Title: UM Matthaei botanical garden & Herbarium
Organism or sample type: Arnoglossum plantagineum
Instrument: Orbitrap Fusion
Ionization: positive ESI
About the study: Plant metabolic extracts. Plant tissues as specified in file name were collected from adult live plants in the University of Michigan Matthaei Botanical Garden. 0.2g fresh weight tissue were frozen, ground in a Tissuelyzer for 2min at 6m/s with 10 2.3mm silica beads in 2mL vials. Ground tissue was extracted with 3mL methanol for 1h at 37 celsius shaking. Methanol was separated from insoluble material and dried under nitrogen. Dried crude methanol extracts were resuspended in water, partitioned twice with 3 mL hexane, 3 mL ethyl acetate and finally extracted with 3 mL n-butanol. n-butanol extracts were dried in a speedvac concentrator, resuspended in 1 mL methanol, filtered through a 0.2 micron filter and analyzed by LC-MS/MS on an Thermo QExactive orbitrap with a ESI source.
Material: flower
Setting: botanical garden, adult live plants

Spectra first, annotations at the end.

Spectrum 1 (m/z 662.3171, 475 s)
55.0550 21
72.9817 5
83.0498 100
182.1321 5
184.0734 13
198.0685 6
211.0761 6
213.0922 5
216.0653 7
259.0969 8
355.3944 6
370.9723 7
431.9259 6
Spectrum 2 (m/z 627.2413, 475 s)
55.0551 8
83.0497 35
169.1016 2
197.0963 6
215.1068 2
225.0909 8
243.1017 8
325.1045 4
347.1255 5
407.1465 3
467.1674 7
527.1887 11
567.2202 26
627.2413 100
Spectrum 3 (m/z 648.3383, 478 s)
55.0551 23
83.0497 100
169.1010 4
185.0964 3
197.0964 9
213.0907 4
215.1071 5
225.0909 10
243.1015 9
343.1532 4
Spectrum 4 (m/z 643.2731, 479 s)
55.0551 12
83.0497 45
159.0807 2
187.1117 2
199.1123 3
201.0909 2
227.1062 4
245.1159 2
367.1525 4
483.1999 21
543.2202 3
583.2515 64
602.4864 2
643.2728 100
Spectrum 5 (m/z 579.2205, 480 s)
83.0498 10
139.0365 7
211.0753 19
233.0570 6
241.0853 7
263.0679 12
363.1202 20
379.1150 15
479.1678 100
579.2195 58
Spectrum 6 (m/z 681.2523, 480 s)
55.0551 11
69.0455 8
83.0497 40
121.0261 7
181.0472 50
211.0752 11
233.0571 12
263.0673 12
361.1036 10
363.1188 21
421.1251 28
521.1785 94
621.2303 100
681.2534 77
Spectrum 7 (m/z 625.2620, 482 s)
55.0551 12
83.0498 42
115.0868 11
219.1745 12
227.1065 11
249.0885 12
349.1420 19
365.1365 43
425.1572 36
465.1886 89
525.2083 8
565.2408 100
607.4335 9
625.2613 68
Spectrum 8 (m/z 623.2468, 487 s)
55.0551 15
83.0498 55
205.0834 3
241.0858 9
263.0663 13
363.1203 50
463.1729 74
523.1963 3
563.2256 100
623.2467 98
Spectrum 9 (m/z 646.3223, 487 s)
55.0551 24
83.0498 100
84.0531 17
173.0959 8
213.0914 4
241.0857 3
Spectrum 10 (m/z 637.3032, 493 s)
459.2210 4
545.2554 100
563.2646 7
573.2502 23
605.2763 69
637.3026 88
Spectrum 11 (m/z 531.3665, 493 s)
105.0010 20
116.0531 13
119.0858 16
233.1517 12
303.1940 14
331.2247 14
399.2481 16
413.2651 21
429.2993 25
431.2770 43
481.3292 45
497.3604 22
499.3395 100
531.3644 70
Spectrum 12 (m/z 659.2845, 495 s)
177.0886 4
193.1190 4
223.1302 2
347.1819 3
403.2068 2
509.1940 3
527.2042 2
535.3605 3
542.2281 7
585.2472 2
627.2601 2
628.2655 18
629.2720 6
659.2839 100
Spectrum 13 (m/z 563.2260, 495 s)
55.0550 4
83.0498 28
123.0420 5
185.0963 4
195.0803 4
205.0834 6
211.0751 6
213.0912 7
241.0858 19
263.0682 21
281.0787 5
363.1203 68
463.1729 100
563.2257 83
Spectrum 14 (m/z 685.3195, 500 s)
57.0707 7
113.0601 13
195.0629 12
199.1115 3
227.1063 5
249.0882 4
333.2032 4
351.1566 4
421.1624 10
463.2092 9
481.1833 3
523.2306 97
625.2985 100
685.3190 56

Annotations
1 (662.3171): C34H48NO12+; most likely C34H44O12 as [M+NH4]+. No structure assigned. Confidence 0.94.
Fragment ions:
  55.0550 C4H7+
  83.0498 C5H7O+
  184.0734 C9H12O4+•
  211.0761 C14H11O2+
  213.0922 C14H13O2+
  216.0653 C12H10NO3+
  259.0969 C15H15O4+
2 (627.2413): C31H40NaO12+; most likely C31H40O12 as [M+Na]+. No structure assigned.
Fragment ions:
  55.0551 C4H7+
  83.0497 C5H7O+
  169.1016 C13H13+
  197.0963 C14H13O+
  215.1068 C14H15O2+
  225.0909 C15H13O2+
  243.1017 C15H15O3+
  325.1045 C17H18NaO5+
  347.1255 C20H20NaO4+
  407.1465 C22H24NaO6+
  467.1674 C24H28NaO8+
  527.1887 C26H32NaO10+
  567.2202 C29H36NaO10+ (loss of C2H4O2)
  627.2413 C31H40NaO12+ (precursor)
3 (648.3383): C34H50NO11+; most likely C34H46O11 as [M+NH4]+. No structure assigned.
Fragment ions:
  55.0551 C4H7+
  83.0497 C5H7O+
  169.1010 C13H13+
  197.0964 C14H13O+
  215.1071 C14H15O2+
  225.0909 C15H13O2+
  243.1015 C15H15O3+
4 (643.2731): C32H44NaO12+; most likely C32H44O12 as [M+Na]+. No structure assigned.
Fragment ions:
  55.0551 C4H7+
  83.0497 C5H7O+
  199.1123 C14H15O+
  227.1062 C15H15O2+
  583.2515 C30H40NaO10+ (loss of C2H4O2)
  643.2728 C32H44NaO12+ (precursor)
5 (579.2205): C30H36NaO10+; most likely C30H36O10 as [M+Na]+. No structure assigned. Class: Prenol lipids. Confidence 0.99.
Fragment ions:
  83.0498 C5H7O+
  139.0365 C5H8NaO3+
  211.0753 C14H11O2+
  233.0570 C14H10NaO2+
  241.0853 C15H13O3+
  263.0679 C15H12NaO3+
  363.1202 C20H20NaO5+
  379.1150 C20H20NaO6+
  479.1678 C25H28NaO8+
  579.2195 C30H36NaO10+ (precursor)
6 (681.2523): C34H42NaO13+; most likely C34H42O13 as [M+Na]+. No structure assigned.
Fragment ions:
  55.0551 C4H7+
  83.0497 C5H7O+
  121.0261 C5H6NaO2+
  181.0472 C7H10NaO4+
  211.0752 C14H11O2+
  233.0571 C14H10NaO2+
  263.0673 C15H12NaO3+
  361.1036 C20H18NaO5+
  421.1251 C22H22NaO7+
  621.2303 C32H38NaO11+ (loss of C2H4O2)
  681.2534 C34H42NaO13+ (precursor)
7 (625.2620): C32H42NaO11+; most likely C32H42O11 as [M+Na]+. No structure assigned.
Fragment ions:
  55.0551 C4H7+
  83.0498 C5H7O+
  219.1745 C15H23O+
  227.1065 C15H15O2+
  249.0885 C15H14NaO2+
  365.1365 C20H22NaO5+
  425.1572 C22H26NaO7+
  465.1886 C25H30NaO7+
  525.2083 C27H34NaO9+
  565.2408 C30H38NaO9+ (loss of C2H4O2)
  625.2613 C32H42NaO11+ (precursor)
8 (623.2468): C32H40NaO11+; most likely C32H40O11 as [M+Na]+. No structure assigned. Class: Carboxylic acids and derivatives.
Fragment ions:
  55.0551 C4H7+
  83.0498 C5H7O+
  241.0858 C15H13O3+
  363.1203 C20H20NaO5+
  463.1729 C25H28NaO7+
  563.2256 C30H36NaO9+ (loss of C2H4O2)
  623.2467 C32H40NaO11+ (precursor)
9 (646.3223): C34H48NO11+; most likely C34H44O11 as [M+NH4]+. No structure assigned.
Fragment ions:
  55.0551 C4H7+
  83.0498 C5H7O+
  173.0959 C12H13O+
10 (637.3032): C37H41N4O6+; most likely C37H40N4O6 as [M+H]+. No structure assigned. Class: Tetrapyrroles and derivatives.
Fragment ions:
  545.2554 C34H33N4O3+ (loss of C3H8O3)
  563.2646 C34H35N4O4+ (loss of C3H6O2)
  573.2502 C35H33N4O4+ (loss of C2H8O2)
  605.2763 C36H37N4O5+ (loss of CH4O)
  637.3026 C37H41N4O6+ (precursor)
Structure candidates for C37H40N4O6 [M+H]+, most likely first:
  C=Cc1c(C)c2cc3nc(c(CC(=O)OC)c4nc(cc5[nH]c(cc1[nH]2)c(C)c5CC)C(C)=C4C(=O)OC)C(=CCC(=O)OC)C3C 26%
  C=Cc1c(C)c2cc3nc(c(CCC(=O)OC)c4nc(cc5[nH]c(cc1[nH]2)c(C)c5CC)C(C)=C4C(=O)OC)C(CCC(=O)O)=C3C 3%
  other 71%
11 (531.3665): C30H52NaO6+; most likely C30H52O6 as [M+Na]+. No structure assigned. Class: Prenol lipids.
Fragment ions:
  119.0858 C9H11+
  233.1517 C13H22NaO2+
  303.1940 C17H28NaO3+
  331.2247 C19H32NaO3+
  413.2651 C24H38NaO4+
  431.2770 C24H40NaO5+
  499.3395 C29H48NaO5+ (loss of CH4O)
  531.3644 C30H52NaO6+ (precursor)
12 (659.2845): C37H40N4NaO6+; most likely C37H40N4O6 as [M+Na]+. No structure assigned. Class: Tetrapyrroles and derivatives. This ion alone may not settle the call.
Fragment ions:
  177.0886 C9H14NaO2+
  193.1190 C7H17N2O4+
  403.2068 C30H27O+
  527.2042 C31H28N4NaO3+
  627.2601 C36H36N4NaO5+ (loss of CH4O)
  628.2655 C36H37N4NaO5+•
  629.2720 C36H38N4NaO5+ (loss of CH2O)
  659.2839 C37H40N4NaO6+ (precursor)
13 (563.2260): C30H36NaO9+; most likely C30H36O9 as [M+Na]+. No structure assigned. Confidence 0.97.
Fragment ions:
  55.0550 C4H7+
  83.0498 C5H7O+
  123.0420 C5H8NaO2+
  195.0803 C14H11O+
  205.0834 C10H14NaO3+
  211.0751 C14H11O2+
  213.0912 C14H13O2+
  241.0858 C15H13O3+
  263.0682 C15H12NaO3+
  281.0787 C15H14NaO4+
  363.1203 C20H20NaO5+
  463.1729 C25H28NaO7+
  563.2257 C30H36NaO9+ (precursor)
14 (685.3195): C35H50NaO12+; most likely C35H50O12 as [M+Na]+. No structure assigned. Class: Prenol lipids. Confidence 0.99.
Fragment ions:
  57.0707 C4H9+
  113.0601 C6H9O2+
  195.0629 C8H12NaO4+
  227.1063 C15H15O2+
  249.0882 C15H14NaO2+
  421.1624 C23H26NaO6+
  463.2092 C26H32NaO6+
  523.2306 C28H36NaO8+
  625.2985 C33H46NaO10+ (loss of C2H4O2)
  685.3190 C35H50NaO12+ (precursor)
Structure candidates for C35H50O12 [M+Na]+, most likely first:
  C=C1C(OC(=O)C(C)CC)C(OC(=O)C=C(C)C(C)OC(C)=O)C(C2(C)CO2)C2C(C(C)OC(C)=O)C(=O)C(OC(=O)C(C)CC)C12 (in silico) 8%
  C=C1C(OC(=O)C=C(C)C(C)OC(C)=O)C(OC(=O)C(C)CC)C(C2(C)CO2)C2C(C(C)OC(C)=O)C(=O)C(OC(=O)C(C)CC)C12 (in silico) 5%
  other 87%
